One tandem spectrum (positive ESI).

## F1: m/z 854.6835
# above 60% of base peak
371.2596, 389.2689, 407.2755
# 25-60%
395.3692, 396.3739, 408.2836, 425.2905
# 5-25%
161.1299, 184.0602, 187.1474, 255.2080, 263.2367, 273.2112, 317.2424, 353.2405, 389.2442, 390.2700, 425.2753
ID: The ion is C53H92NO7+. Class: Steroids and steroid derivatives. Estimated probability 0.93. RT 5.9 min. CE 20.
Annotated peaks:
- m/z 425.2905 C24H41O6+
- m/z 395.3692 C29H47+
- m/z 389.2689 C24H37O4+
- m/z 389.2442 C27H33O2+
- m/z 371.2596 C24H35O3+
- m/z 263.2367 C18H31O+
- m/z 255.2080 C19H27+
- m/z 187.1474 C14H19+
- m/z 184.0602 C8H10NO4+

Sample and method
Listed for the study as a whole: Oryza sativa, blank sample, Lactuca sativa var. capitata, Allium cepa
Mass spectrometer: Waters Xevo G2 Q-Tof
Sample metadata: organism: Benincasa hispida; tissue: pericarp
Dataset: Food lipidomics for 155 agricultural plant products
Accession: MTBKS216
